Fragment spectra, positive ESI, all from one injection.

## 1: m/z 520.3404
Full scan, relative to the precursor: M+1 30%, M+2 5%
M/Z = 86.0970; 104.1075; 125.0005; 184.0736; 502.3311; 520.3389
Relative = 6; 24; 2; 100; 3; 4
annotation = C5H12N+; C5H14NO+; -; C5H15NO4P+; -; C26H51NO7P+ precursor
What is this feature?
LPC 18:2, C26H50NO7P, [M+H]+; lysophosphatidylcholine by its class-specific fragments. RT = 2.7 min

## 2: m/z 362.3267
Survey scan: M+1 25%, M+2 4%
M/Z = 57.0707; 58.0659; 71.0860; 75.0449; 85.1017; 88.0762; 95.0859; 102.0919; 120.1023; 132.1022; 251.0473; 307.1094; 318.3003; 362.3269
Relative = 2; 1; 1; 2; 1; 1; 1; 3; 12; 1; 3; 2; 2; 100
annotation = C4H9+; C3H8N+; C5H11+; C3H7O2+; C6H13+; C4H10NO+; C7H11+; C5H12NO+; C5H14NO2+; C6H14NO2+; -; -; C18H40NO3+; C20H44NO4+ precursor
Best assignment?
Composition C20H44NO4+; not identified further. Likely class: Organonitrogen compounds. RT = 2.7 min

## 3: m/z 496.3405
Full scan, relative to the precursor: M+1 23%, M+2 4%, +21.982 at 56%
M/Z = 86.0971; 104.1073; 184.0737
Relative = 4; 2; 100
annotation = C5H12N+; -; C5H15NO4P+
What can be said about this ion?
Lipid: LPC 16:0 (C24H50NO7P, [M+H]+). RT = 2.7 min

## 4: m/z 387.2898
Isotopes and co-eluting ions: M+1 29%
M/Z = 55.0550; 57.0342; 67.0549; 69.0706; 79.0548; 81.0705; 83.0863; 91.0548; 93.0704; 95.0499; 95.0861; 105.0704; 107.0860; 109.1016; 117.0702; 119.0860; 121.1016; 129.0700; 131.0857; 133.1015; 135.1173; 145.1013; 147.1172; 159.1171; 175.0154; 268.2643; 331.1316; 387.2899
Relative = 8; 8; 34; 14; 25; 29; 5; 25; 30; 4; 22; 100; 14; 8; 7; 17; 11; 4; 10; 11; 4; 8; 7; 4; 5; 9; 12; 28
annotation = C4H7+; C3H5O+; C5H7+; C5H9+; C6H7+; C6H9+; C6H11+; C7H7+; C7H9+; -; C7H11+; C8H9+; C8H11+; C8H13+; C9H9+; C9H11+; C9H13+; -; C10H11+; C10H13+; C10H15+; C11H13+; C11H15+; C12H15+; -; -; -; C25H39O3+ precursor
Annotation?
Composition C25H39O3+; not identified further. RT = 2.8 min

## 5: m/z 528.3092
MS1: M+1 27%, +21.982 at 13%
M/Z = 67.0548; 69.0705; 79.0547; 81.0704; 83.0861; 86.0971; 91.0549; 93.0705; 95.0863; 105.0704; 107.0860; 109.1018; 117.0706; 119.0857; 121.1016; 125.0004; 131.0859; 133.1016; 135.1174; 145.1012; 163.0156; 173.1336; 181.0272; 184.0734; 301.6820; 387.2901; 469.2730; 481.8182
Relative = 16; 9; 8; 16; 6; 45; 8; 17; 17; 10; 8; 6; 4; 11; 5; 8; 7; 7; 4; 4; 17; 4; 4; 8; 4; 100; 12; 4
annotation = C5H7+; C5H9+; C6H7+; C6H9+; C6H11+; C5H12N+; C7H7+; C7H9+; C7H11+; C8H9+; C8H11+; C8H13+; -; C9H11+; C9H13+; C2H6O4P+; C10H11+; C10H13+; C10H15+; -; C5H8O4P+; -; C5H10O5P+; C5H15NO4P+; -; C25H39O3+; C25H42O6P+; -
Annotation?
The ion is best explained as C27H47NO7P+. RT = 2.8 min

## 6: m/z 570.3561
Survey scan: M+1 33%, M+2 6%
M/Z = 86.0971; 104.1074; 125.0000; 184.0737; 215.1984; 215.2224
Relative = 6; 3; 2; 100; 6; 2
annotation = C5H12N+; -; -; C5H15NO4P+; -; -
Which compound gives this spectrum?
Fragments are those of a lysophosphatidylcholine. Mass fits LPC 22:5, C30H52NO7P, as [M+H]+. RT = 2.8 min

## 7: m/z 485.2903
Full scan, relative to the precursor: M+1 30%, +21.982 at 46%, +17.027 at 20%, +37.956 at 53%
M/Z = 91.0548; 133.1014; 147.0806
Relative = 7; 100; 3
annotation = C7H7+; C10H13+; C10H11O+
What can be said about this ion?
Level 3: C29H40O6 | [M+H]+ | CCCc1ccc(C2OC(C(O)CO)C3OC(c4ccc(CCC)cc4)OC(CCC)C3O2)cc1 or isomer. RT = 2.9 min

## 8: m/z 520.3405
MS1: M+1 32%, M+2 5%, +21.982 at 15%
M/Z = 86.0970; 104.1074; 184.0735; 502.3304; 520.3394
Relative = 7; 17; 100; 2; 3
annotation = C5H12N+; C5H14NO+; C5H15NO4P+; -; C26H51NO7P+ precursor
Best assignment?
Level 3: LPC 18:2 | C26H50NO7P | [M+H]+. RT = 2.9 min

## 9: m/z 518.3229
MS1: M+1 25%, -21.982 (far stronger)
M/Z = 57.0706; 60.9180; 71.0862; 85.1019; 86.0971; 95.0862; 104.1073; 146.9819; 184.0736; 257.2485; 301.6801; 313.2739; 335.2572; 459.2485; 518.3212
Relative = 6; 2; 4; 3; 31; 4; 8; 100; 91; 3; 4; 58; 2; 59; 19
annotation = C4H9+; -; -; -; C5H12N+; -; C5H14NO+; C2H5NaO4P+; -; -; -; C19H37O3+; -; C21H41NaO7P+; C24H50NNaO7P+ precursor
Which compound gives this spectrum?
Composition C24H50NNaO7P+; not identified further. RT = 2.9 min

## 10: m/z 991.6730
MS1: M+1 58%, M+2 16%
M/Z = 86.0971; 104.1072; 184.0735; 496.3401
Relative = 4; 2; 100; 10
annotation = -; -; C5H15NO4P+; -
Identity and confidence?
Composition C48H101N2O14P2+; not identified further. RT = 2.9 min

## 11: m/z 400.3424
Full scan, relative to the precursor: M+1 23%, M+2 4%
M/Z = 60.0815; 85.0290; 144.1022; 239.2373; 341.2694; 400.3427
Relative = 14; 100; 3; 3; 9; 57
annotation = C3H10N+; C4H5O2+; -; -; C20H37O4+; C23H46NO4+ precursor
Identity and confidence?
Composition C23H46NO4+; not identified further. RT = 2.9 min

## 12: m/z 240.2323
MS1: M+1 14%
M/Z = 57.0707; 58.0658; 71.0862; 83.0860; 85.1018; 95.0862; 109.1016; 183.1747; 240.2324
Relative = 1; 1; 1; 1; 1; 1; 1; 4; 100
annotation = C4H9+; C3H8N+; C5H11+; C6H11+; C6H13+; C7H11+; C8H13+; C12H23O+; C15H30NO+ precursor
What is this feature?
Composition C15H30NO+; not identified further. RT = 2.9 min

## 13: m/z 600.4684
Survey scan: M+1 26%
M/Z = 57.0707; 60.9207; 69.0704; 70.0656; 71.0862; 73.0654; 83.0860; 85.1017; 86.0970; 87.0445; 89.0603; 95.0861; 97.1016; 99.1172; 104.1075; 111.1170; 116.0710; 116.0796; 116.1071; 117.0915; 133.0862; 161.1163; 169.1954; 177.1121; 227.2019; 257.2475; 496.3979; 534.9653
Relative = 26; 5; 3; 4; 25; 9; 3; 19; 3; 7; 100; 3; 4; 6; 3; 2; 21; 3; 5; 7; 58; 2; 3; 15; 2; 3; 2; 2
annotation = C4H9+; -; -; -; C5H11+; C4H9O+; -; C6H13+; -; C4H7O2+; C4H9O2+; -; C7H13+; C7H15+; -; -; -; -; -; C6H13O2+; C6H13O3+; -; -; C8H17O4+; -; -; -; -
Identity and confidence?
Composition C30H66NO10+; not identified further. RT = 2.9 min

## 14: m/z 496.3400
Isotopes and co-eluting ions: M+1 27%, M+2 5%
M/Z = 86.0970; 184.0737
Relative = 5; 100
annotation = C5H12N+; C5H15NO4P+
What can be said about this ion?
Composition C24H51NO7P+; not identified further. RT = 3.0 min

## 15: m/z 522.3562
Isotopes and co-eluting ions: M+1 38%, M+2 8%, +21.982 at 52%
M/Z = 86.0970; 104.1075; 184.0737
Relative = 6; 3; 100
annotation = C5H12N+; -; C5H15NO4P+
What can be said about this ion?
LPC 18:1, C26H52NO7P, [M+H]+; lysophosphatidylcholine by its class-specific fragments. RT = 3.0 min

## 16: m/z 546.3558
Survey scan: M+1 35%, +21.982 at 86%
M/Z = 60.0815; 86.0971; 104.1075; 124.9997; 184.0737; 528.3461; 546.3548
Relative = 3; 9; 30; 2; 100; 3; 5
annotation = -; C5H12N+; C5H14NO+; -; C5H15NO4P+; -; C28H53NO7P+ precursor
Annotation?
Lipid: LPC 20:3 (C28H52NO7P, [M+H]+). Double-bond position and branching are not determined. RT = 3.0 min

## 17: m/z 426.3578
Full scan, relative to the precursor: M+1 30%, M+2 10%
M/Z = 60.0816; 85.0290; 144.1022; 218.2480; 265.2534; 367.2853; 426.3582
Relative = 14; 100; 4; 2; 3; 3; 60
annotation = C3H10N+; C4H5O2+; -; -; -; -; C25H48NO4+ precursor
Identity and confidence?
Composition C25H48NO4+; not identified further. RT = 3.0 min

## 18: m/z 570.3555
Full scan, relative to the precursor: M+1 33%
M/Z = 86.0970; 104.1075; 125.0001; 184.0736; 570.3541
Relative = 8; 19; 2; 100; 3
annotation = C5H12N+; C5H14NO+; -; C5H15NO4P+; C30H53NO7P+ precursor
What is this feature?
lysophosphatidylcholine; LPC 22:5; C30H52NO7P; [M+H]+. RT = 3.0 min

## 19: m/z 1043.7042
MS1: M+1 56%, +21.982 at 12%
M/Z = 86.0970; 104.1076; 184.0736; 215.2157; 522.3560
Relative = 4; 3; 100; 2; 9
annotation = C5H12N+; -; C5H15NO4P+; -; -
Annotation?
Composition C52H105N2O14P2+; not identified further. Likely class: Glycerophospholipids. RT = 3.0 min

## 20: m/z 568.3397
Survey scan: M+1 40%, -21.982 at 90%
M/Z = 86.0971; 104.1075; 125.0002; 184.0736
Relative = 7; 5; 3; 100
annotation = C5H12N+; C5H14NO+; -; C5H15NO4P+
What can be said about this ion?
Level 3: LPC 22:6 | C30H50NO7P | [M+H]+. Double-bond position and branching are not determined. RT = 3.0 min

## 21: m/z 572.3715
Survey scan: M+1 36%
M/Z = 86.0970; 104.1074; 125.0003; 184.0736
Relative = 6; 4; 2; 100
annotation = C5H12N+; C5H14NO+; -; C5H15NO4P+
Identity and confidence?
Fragments are those of a lysophosphatidylcholine. Mass fits LPC 22:4, C30H54NO7P, as [M+H]+. RT = 3.2 min

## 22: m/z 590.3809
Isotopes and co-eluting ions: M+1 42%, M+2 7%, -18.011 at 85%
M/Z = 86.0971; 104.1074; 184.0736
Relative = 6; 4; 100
annotation = C5H12N+; C5H14NO+; C5H15NO4P+
Annotation?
Lipid PC 22:2 (C30H56NO8P, [M+H]+); chains and positions are not fixed. RT = 3.2 min

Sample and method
Organism: Danio rerio
Instrument: Thermo Q Exactive HF-X Orbitrap
Sample: method: reversed phase C18, positive/negative switching, lipidomics; genotype: tango2 mutant; material: muscle; time: 4 weeks; chromatography: Reversed phase; ACQUITY UPLC BEH C18 (100 x 2.1mm,1.7um)
Dataset: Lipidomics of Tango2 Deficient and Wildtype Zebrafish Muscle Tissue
